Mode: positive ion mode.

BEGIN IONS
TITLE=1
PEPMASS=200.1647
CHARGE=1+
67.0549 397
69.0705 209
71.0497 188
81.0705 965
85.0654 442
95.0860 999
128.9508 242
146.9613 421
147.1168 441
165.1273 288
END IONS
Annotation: The ion is C11H22NO2+. Confidence 0.96. CE 30.
Peak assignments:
m/z 67.0549 C5H7+
m/z 69.0705 C5H9+
m/z 71.0497 C4H7O+
m/z 81.0705 C6H9+
m/z 85.0654 C5H9O+
m/z 95.0860 C7H11+
m/z 147.1168 C11H15+
m/z 165.1273 C11H17O+

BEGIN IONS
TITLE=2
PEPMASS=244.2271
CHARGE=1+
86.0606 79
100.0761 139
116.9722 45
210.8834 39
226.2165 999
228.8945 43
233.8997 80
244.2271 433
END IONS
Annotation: Likely formula C14H29NO2 ([M+H]+, ion C14H30NO2+). Confidence 0.92. CE 30.
Peak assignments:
m/z 86.0606 C4H8NO+
m/z 100.0761 C5H10NO+
m/z 226.2165 C14H28NO+
m/z 244.2271 C14H30NO2+ precursor

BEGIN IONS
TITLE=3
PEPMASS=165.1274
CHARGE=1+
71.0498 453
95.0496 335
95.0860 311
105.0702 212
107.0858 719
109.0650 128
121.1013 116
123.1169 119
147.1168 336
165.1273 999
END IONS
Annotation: The ion is C11H17O+. Confidence 1.00. CE 30.
Peak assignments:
m/z 71.0498 C4H7O+
m/z 95.0496 C6H7O+
m/z 95.0860 C7H11+
m/z 105.0702 C8H9+
m/z 107.0858 C8H11+
m/z 109.0650 C7H9O+
m/z 121.1013 C9H13+
m/z 123.1169 C9H15+
m/z 147.1168 C11H15+
m/z 165.1273 C11H17O+ precursor

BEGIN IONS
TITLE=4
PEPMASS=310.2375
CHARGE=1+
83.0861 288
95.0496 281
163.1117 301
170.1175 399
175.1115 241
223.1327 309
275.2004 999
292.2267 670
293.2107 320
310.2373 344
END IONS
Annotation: The ion is C18H32NO3+. Confidence 1.00. CE 30.
Peak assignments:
m/z 83.0861 C6H11+
m/z 95.0496 C6H7O+
m/z 163.1117 C11H15O+
m/z 170.1175 C9H16NO2+
m/z 223.1327 C13H19O3+
m/z 275.2004 C18H27O2+
m/z 310.2373 C18H32NO3+ precursor

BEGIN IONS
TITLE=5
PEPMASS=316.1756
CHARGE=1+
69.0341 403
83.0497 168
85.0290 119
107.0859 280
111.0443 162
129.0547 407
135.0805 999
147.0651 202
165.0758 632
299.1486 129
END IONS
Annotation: Likely formula C15H22O6 ([M+NH4]+, ion C15H26NO6+). Confidence 0.92. CE 30.
Peak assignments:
m/z 69.0341 C4H5O+
m/z 83.0497 C5H7O+
m/z 85.0290 C4H5O2+
m/z 107.0859 C8H11+
m/z 111.0443 C6H7O2+
m/z 129.0547 C6H9O3+
m/z 135.0805 C9H11O+
m/z 147.0651 C6H11O4+
m/z 165.0758 C6H13O5+

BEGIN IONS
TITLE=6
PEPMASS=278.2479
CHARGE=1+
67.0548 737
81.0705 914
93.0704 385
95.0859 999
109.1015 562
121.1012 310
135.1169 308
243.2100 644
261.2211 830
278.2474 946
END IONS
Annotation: The ion is C18H32NO+. Confidence 0.96. CE 30.
Peak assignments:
m/z 67.0548 C5H7+
m/z 81.0705 C6H9+
m/z 93.0704 C7H9+
m/z 95.0859 C7H11+
m/z 109.1015 C8H13+
m/z 121.1012 C9H13+
m/z 135.1169 C10H15+
m/z 278.2474 C18H32NO+ precursor

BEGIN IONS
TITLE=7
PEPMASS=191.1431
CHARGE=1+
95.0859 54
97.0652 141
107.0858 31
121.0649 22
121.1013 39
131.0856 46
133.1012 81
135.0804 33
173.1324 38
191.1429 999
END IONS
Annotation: The ion is C13H19O+. Confidence 1.00. CE 30.
Peak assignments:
m/z 95.0859 C7H11+
m/z 97.0652 C6H9O+
m/z 107.0858 C8H11+
m/z 121.0649 C8H9O+
m/z 121.1013 C9H13+
m/z 131.0856 C10H11+
m/z 133.1012 C10H13+
m/z 135.0804 C9H11O+
m/z 173.1324 C13H17+
m/z 191.1429 C13H19O+ precursor

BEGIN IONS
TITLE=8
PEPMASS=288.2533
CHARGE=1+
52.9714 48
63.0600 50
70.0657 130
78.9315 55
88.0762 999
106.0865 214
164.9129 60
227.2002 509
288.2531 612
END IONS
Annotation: Lauryl diethanolamide, CCCCCCCCCCCC(=O)N(CCO)CCO or a close isomer (C16H33NO3, [M+H]+). Likely class: Fatty Acyls. Confidence 0.95. CE 30.
Possible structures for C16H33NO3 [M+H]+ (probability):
Lauryl diethanolamide, CCCCCCCCCCCC(=O)N(CCO)CCO, p=15%
not listed, p=85%
Peak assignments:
m/z 70.0657 C4H8N+
m/z 88.0762 C4H10NO+
m/z 106.0865 C4H12NO2+
m/z 288.2531 C16H34NO3+ precursor

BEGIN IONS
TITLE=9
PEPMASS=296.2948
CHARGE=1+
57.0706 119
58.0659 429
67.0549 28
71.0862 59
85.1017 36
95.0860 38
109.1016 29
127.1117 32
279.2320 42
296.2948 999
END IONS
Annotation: The ion is C19H38NO+. Confidence 1.00. CE 30.
Peak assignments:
m/z 57.0706 C4H9+
m/z 58.0659 C3H8N+
m/z 67.0549 C5H7+
m/z 71.0862 C5H11+
m/z 85.1017 C6H13+
m/z 95.0860 C7H11+
m/z 109.1016 C8H13+
m/z 127.1117 C8H15O+
m/z 296.2948 C19H38NO+ precursor

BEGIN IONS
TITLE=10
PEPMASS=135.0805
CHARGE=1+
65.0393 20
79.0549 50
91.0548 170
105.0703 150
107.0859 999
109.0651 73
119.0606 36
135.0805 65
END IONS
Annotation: The ion is C9H11O+. Likely class: Benzene and substituted derivatives. Confidence 1.00. CE 30.
Peak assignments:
m/z 79.0549 C6H7+
m/z 91.0548 C7H7+
m/z 105.0703 C8H9+
m/z 107.0859 C8H11+
m/z 109.0651 C7H9O+
m/z 135.0805 C9H11O+ precursor

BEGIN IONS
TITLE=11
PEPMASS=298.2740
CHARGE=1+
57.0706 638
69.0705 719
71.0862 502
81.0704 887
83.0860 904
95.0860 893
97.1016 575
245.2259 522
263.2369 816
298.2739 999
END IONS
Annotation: The ion is C18H36NO2+. Confidence 1.00. CE 30.
Peak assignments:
m/z 57.0706 C4H9+
m/z 69.0705 C5H9+
m/z 71.0862 C5H11+
m/z 81.0704 C6H9+
m/z 83.0860 C6H11+
m/z 95.0860 C7H11+
m/z 97.1016 C7H13+
m/z 263.2369 C18H31O+
m/z 298.2739 C18H36NO2+ precursor

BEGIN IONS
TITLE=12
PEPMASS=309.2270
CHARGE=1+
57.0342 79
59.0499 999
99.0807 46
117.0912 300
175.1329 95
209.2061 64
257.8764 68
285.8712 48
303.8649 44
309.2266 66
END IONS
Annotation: Likely formula C15H32O6 ([M+H]+, ion C15H33O6+). Likely class: Organooxygen compounds. Confidence 0.94. CE 30.
Possible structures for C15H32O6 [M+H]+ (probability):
PPG (5), CC(O)COC(C)COC(C)COC(C)COC(C)CO, p=30%
CC(O)COC(C)COCC(C)OCC(C)OCC(C)O, p=24%
CC(O)COCC(C)OC(C)COCC(C)OC(C)CO, p=4%
not listed, p=42%
Peak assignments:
m/z 57.0342 C3H5O+
m/z 59.0499 C3H7O+
m/z 99.0807 C6H11O+
m/z 117.0912 C6H13O2+
m/z 175.1329 C9H19O3+
m/z 309.2266 C15H33O6+ precursor

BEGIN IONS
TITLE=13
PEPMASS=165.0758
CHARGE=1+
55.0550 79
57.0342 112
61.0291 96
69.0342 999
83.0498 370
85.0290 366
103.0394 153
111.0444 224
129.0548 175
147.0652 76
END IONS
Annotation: The ion is C6H13O5+. Likely class: Organooxygen compounds. Confidence 1.00. CE 30.
Peak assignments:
m/z 55.0550 C4H7+
m/z 57.0342 C3H5O+
m/z 61.0291 C2H5O2+
m/z 69.0342 C4H5O+
m/z 83.0498 C5H7O+
m/z 85.0290 C4H5O2+
m/z 103.0394 C4H7O3+
m/z 111.0444 C6H7O2+
m/z 129.0548 C6H9O3+
m/z 147.0652 C6H11O4+

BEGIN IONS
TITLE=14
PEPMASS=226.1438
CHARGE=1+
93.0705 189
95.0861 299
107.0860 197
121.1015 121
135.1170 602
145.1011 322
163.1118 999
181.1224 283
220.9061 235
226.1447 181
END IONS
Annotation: The ion is C12H20NO3+. Confidence 1.00. CE 30.
Peak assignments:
m/z 93.0705 C7H9+
m/z 95.0861 C7H11+
m/z 107.0860 C8H11+
m/z 121.1015 C9H13+
m/z 135.1170 C10H15+
m/z 145.1011 C11H13+
m/z 163.1118 C11H15O+
m/z 181.1224 C11H17O2+
m/z 226.1447 C12H20NO3+ precursor

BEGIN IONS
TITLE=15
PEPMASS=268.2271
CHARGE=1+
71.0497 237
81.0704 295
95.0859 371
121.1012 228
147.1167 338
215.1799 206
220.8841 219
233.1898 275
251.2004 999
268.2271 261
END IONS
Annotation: The ion is C16H30NO2+. Confidence 0.95. CE 30.
Peak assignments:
m/z 71.0497 C4H7O+
m/z 81.0704 C6H9+
m/z 95.0859 C7H11+
m/z 121.1012 C9H13+
m/z 147.1167 C11H15+
m/z 215.1799 C16H23+
m/z 233.1898 C16H25O+
m/z 251.2004 C16H27O2+
m/z 268.2271 C16H30NO2+ precursor

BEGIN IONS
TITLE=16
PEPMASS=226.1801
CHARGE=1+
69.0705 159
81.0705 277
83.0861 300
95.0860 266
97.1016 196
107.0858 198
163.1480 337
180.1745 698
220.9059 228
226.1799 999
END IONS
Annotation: The ion is C13H24NO2+. Confidence 1.00. CE 30.
Possible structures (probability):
13-amino-13-oxotridecanoic acid, NC(=O)CCCCCCCCCCCC(=O)O as [M+H-H2O]+ (in silico), p=9%
azacyclotetradecane-2,14-dione, O=C1CCCCCCCCCCCC(=O)N1 as [M+H]+, p=3%
12-(methylamino)-12-oxododecanoic acid, CNC(=O)CCCCCCCCCCC(=O)O as [M+H-H2O]+, p=3%
not listed, p=85%
Peak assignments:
m/z 69.0705 C5H9+
m/z 81.0705 C6H9+
m/z 83.0861 C6H11+
m/z 95.0860 C7H11+
m/z 97.1016 C7H13+
m/z 107.0858 C8H11+
m/z 163.1480 C12H19+
m/z 180.1745 C12H22N+
m/z 226.1799 C13H24NO2+ precursor

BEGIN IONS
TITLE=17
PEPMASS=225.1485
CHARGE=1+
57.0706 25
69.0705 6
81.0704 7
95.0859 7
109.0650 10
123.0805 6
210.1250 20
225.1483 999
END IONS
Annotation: Likely formula C13H20O3 ([M+H]+, ion C13H21O3+). Confidence 0.93. CE 30.
Peak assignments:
m/z 57.0706 C4H9+
m/z 69.0705 C5H9+
m/z 81.0704 C6H9+
m/z 95.0859 C7H11+
m/z 109.0650 C7H9O+
m/z 123.0805 C8H11O+
m/z 210.1250 C12H18O3+•
m/z 225.1483 C13H21O3+ precursor

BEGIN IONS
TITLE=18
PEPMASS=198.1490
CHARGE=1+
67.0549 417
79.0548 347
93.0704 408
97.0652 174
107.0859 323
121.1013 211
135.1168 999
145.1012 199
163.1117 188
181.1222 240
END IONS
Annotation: Tentative composition C11H20NO2+. Confidence 0.88. CE 30.
Peak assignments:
m/z 67.0549 C5H7+
m/z 79.0548 C6H7+
m/z 93.0704 C7H9+
m/z 97.0652 C6H9O+
m/z 107.0859 C8H11+
m/z 121.1013 C9H13+
m/z 135.1168 C10H15+
m/z 145.1012 C11H13+
m/z 163.1117 C11H15O+
m/z 181.1222 C11H17O2+

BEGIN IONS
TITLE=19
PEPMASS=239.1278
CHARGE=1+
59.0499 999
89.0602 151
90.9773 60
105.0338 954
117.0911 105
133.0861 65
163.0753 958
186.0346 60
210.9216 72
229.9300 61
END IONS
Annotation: Likely formula C13H18O4 ([M+H]+, ion C13H19O4+). Confidence 0.90. CE 30.
Possible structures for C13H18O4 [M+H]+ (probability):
2-[2-(2-methoxyethoxy)ethoxy]-1-phenylethanone, COCCOCCOCC(=O)c1ccccc1, p=14%
1-(2-hydroxypropoxy)propan-2-yl benzoate, CC(O)COCC(C)OC(=O)c1ccccc1, p=9%
not listed, p=77%
Peak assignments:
m/z 59.0499 C3H7O+
m/z 89.0602 C4H9O2+
m/z 105.0338 C7H5O+
m/z 117.0911 C6H13O2+
m/z 133.0861 C6H13O3+
m/z 163.0753 C10H11O2+

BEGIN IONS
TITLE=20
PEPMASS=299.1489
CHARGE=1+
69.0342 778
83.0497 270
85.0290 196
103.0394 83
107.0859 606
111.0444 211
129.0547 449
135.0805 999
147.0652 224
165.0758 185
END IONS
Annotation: Likely formula C15H22O6 ([M+H]+, ion C15H23O6+). Confidence 0.98. CE 30.
Possible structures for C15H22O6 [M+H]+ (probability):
Cc1ccc(C2OCC(O)C(C(O)C(O)CO)O2)cc1C, p=14%
Cc1ccc(C2OC(CO)C(O)C(C(O)CO)O2)cc1C, p=11%
Cc1ccc(C2OCC(O)C(C(O)C(O)CO)O2)c(C)c1, p=5%
not listed, p=70%
Peak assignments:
m/z 69.0342 C4H5O+
m/z 83.0497 C5H7O+
m/z 85.0290 C4H5O2+
m/z 103.0394 C4H7O3+
m/z 107.0859 C8H11+
m/z 111.0444 C6H7O2+
m/z 129.0547 C6H9O3+
m/z 135.0805 C9H11O+
m/z 147.0652 C6H11O4+
m/z 165.0758 C6H13O5+

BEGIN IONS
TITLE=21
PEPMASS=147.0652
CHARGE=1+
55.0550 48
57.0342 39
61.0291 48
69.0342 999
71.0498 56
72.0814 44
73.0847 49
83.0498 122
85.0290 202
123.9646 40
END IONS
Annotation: The ion is C6H11O4+. Likely class: Organooxygen compounds. Confidence 1.00. CE 30.
Possible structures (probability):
Arabino-2-deoxyhexose, OCC1OC(O)CC(O)C1O as [M+H-H2O]+, p=21%
Isosorbide, OC1COC2C(O)COC12 as [M+H]+, p=19%
2-[(1R)-1,2-dihydroxyethyl]oxolane-3,4-diol, OCC(O)C1OCC(O)C1O as [M+H-H2O]+, p=13%
1,5-anhydro-glucitol, OCC1OCC(O)C(O)C1O as [M+H-H2O]+, p=10%
2-deoxyglucose, O=CCC(O)C(O)C(O)CO as [M+H-H2O]+, p=3%
not listed, p=34%
Peak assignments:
m/z 55.0550 C4H7+
m/z 61.0291 C2H5O2+
m/z 69.0342 C4H5O+
m/z 71.0498 C4H7O+
m/z 83.0498 C5H7O+
m/z 85.0290 C4H5O2+

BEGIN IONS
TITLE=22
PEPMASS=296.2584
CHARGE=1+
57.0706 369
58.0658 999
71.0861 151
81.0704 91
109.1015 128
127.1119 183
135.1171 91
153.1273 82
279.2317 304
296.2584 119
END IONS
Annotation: The ion is C18H34NO2+. Confidence 1.00. CE 30.
Peak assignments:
m/z 57.0706 C4H9+
m/z 58.0658 C3H8N+
m/z 71.0861 C5H11+
m/z 81.0704 C6H9+
m/z 109.1015 C8H13+
m/z 127.1119 C8H15O+
m/z 135.1171 C10H15+
m/z 153.1273 C10H17O+
m/z 296.2584 C18H34NO2+ precursor

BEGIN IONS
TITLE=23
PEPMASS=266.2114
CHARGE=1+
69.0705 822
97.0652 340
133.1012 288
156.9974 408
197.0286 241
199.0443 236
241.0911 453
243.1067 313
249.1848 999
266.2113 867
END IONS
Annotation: The ion is C16H28NO2+. Confidence 0.91. CE 30.
Peak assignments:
m/z 69.0705 C5H9+
m/z 97.0652 C6H9O+
m/z 133.1012 C10H13+
m/z 249.1848 C16H25O2+
m/z 266.2113 C16H28NO2+ precursor

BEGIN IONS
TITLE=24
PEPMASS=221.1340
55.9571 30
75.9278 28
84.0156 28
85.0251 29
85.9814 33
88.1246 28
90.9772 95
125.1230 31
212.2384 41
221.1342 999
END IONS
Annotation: Unassigned. CE 30.

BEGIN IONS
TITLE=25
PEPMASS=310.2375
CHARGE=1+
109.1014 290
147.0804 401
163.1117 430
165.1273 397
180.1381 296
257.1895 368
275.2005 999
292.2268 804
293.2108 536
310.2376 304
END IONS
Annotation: The ion is C18H32NO3+. Confidence 0.98. CE 30.
Peak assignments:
m/z 109.1014 C8H13+
m/z 147.0804 C10H11O+
m/z 163.1117 C11H15O+
m/z 165.1273 C11H17O+
m/z 180.1381 C11H18NO+
m/z 275.2005 C18H27O2+
m/z 310.2376 C18H32NO3+ precursor

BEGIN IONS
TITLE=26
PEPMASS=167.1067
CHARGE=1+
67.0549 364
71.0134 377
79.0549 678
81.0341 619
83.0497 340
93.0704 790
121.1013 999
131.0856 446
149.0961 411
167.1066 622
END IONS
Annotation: The ion is C10H15O2+. Confidence 1.00. CE 30.
Peak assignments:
m/z 67.0549 C5H7+
m/z 71.0134 C3H3O2+
m/z 79.0549 C6H7+
m/z 81.0341 C5H5O+
m/z 83.0497 C5H7O+
m/z 93.0704 C7H9+
m/z 121.1013 C9H13+
m/z 131.0856 C10H11+
m/z 149.0961 C10H13O+
m/z 167.1066 C10H15O2+ precursor

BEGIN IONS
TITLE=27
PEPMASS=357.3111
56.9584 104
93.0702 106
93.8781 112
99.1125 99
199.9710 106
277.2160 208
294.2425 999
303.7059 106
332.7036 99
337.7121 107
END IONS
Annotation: Not annotated. CE 30.

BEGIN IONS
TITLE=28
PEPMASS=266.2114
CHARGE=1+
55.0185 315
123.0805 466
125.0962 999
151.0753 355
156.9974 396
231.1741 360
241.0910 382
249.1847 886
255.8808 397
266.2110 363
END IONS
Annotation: The ion is C16H28NO2+. Confidence 0.96. CE 30.
Peak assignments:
m/z 55.0185 C3H3O+
m/z 123.0805 C8H11O+
m/z 125.0962 C8H13O+
m/z 151.0753 C9H11O2+
m/z 231.1741 C16H23O+
m/z 266.2110 C16H28NO2+ precursor

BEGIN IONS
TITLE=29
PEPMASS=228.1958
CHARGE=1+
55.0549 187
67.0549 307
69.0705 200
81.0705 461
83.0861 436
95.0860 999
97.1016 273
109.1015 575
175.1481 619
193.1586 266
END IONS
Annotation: The ion is C13H26NO2+. Likely class: Fatty Acyls. Confidence 1.00. CE 30.
Peak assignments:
m/z 55.0549 C4H7+
m/z 67.0549 C5H7+
m/z 69.0705 C5H9+
m/z 81.0705 C6H9+
m/z 83.0861 C6H11+
m/z 95.0860 C7H11+
m/z 97.1016 C7H13+
m/z 109.1015 C8H13+
m/z 175.1481 C13H19+
m/z 193.1586 C13H21O+

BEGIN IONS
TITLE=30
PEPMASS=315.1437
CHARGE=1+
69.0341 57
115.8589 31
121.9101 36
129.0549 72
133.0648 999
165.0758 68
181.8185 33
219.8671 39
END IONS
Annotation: Likely formula C15H22O7 ([M+H]+, ion C15H23O7+). Likely class: Benzene and substituted derivatives. Confidence 0.94. CE 30.
Possible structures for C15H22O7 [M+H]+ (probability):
[(2S,3R,4R,5R)-2,3,4,5,6-pentahydroxyhexyl] 4-ethylbenzoate, CCc1ccc(C(=O)OCC(O)C(O)C(O)C(O)CO)cc1, p=35%
not listed, p=65%
Peak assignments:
m/z 69.0341 C4H5O+
m/z 129.0549 C6H9O3+
m/z 133.0648 C9H9O+
m/z 165.0758 C6H13O5+

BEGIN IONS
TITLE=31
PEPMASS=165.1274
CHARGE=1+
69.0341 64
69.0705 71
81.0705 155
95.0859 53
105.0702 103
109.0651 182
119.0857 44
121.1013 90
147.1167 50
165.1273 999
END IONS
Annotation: The ion is C11H17O+. Confidence 1.00. CE 30.
Peak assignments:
m/z 69.0341 C4H5O+
m/z 69.0705 C5H9+
m/z 81.0705 C6H9+
m/z 95.0859 C7H11+
m/z 105.0702 C8H9+
m/z 109.0651 C7H9O+
m/z 119.0857 C9H11+
m/z 121.1013 C9H13+
m/z 147.1167 C11H15+
m/z 165.1273 C11H17O+ precursor

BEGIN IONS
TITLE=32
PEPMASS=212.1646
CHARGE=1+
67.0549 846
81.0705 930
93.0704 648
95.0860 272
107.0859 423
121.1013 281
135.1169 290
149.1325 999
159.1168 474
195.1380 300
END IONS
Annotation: The ion is C12H22NO2+. Confidence 1.00. CE 30.
Peak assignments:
m/z 67.0549 C5H7+
m/z 81.0705 C6H9+
m/z 93.0704 C7H9+
m/z 95.0860 C7H11+
m/z 107.0859 C8H11+
m/z 121.1013 C9H13+
m/z 135.1169 C10H15+
m/z 149.1325 C11H17+
m/z 159.1168 C12H15+
m/z 195.1380 C12H19O2+

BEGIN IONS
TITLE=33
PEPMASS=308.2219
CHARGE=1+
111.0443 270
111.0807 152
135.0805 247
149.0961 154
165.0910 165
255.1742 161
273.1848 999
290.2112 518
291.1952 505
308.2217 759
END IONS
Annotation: The ion is C18H30NO3+. Confidence 0.96. CE 30.
Peak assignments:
m/z 111.0443 C6H7O2+
m/z 111.0807 C7H11O+
m/z 135.0805 C9H11O+
m/z 149.0961 C10H13O+
m/z 165.0910 C10H13O2+
m/z 255.1742 C18H23O+
m/z 273.1848 C18H25O2+
m/z 308.2217 C18H30NO3+ precursor

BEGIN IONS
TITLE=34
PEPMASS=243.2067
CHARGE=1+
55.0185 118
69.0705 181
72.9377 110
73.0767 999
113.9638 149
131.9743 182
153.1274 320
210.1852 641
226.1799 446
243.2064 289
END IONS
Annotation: The ion is C13H27N2O2+. Confidence 0.94. CE 30.
Peak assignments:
m/z 55.0185 C3H3O+
m/z 69.0705 C5H9+
m/z 73.0767 C3H9N2+
m/z 153.1274 C10H17O+
m/z 226.1799 C13H24NO2+
m/z 243.2064 C13H27N2O2+ precursor

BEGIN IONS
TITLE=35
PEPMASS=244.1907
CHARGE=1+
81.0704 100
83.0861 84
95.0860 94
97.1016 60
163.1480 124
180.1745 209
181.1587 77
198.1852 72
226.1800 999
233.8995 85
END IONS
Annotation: Likely formula C13H25NO3 ([M+H]+, ion C13H26NO3+). Likely class: Fatty Acyls. Confidence 0.97. CE 30.
Possible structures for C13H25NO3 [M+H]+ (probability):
13-amino-13-oxotridecanoic acid, NC(=O)CCCCCCCCCCCC(=O)O (in silico), p=21%
not listed, p=79%
Peak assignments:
m/z 81.0704 C6H9+
m/z 83.0861 C6H11+
m/z 95.0860 C7H11+
m/z 97.1016 C7H13+
m/z 163.1480 C12H19+
m/z 180.1745 C12H22N+
m/z 181.1587 C12H21O+
m/z 198.1852 C12H24NO+
m/z 226.1800 C13H24NO2+

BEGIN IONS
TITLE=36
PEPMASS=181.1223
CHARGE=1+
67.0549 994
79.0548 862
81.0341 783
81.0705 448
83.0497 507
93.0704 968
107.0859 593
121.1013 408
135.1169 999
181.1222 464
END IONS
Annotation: The ion is C11H17O2+. Confidence 1.00. CE 30.
Peak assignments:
m/z 67.0549 C5H7+
m/z 79.0548 C6H7+
m/z 81.0341 C5H5O+
m/z 81.0705 C6H9+
m/z 83.0497 C5H7O+
m/z 93.0704 C7H9+
m/z 107.0859 C8H11+
m/z 121.1013 C9H13+
m/z 135.1169 C10H15+
m/z 181.1222 C11H17O2+ precursor

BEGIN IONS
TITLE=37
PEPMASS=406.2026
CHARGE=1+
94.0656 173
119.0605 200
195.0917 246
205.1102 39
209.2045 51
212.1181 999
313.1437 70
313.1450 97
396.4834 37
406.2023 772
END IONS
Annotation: The ion is C26H24N5+. Likely class: Benzene and substituted derivatives. Confidence 0.98. CE 30.
Peak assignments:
m/z 94.0656 C6H8N+
m/z 119.0605 C7H7N2+
m/z 195.0917 C13H11N2+
m/z 212.1181 C13H14N3+
m/z 313.1450 C20H17N4+
m/z 406.2023 C26H24N5+ precursor

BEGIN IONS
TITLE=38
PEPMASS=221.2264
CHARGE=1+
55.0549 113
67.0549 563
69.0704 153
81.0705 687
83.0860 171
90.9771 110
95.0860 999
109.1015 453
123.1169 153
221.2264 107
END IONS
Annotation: The ion is C16H29+. Confidence 1.00. CE 30.
Peak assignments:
m/z 55.0549 C4H7+
m/z 67.0549 C5H7+
m/z 69.0704 C5H9+
m/z 81.0705 C6H9+
m/z 83.0860 C6H11+
m/z 95.0860 C7H11+
m/z 109.1015 C8H13+
m/z 123.1169 C9H15+
m/z 221.2264 C16H29+ precursor
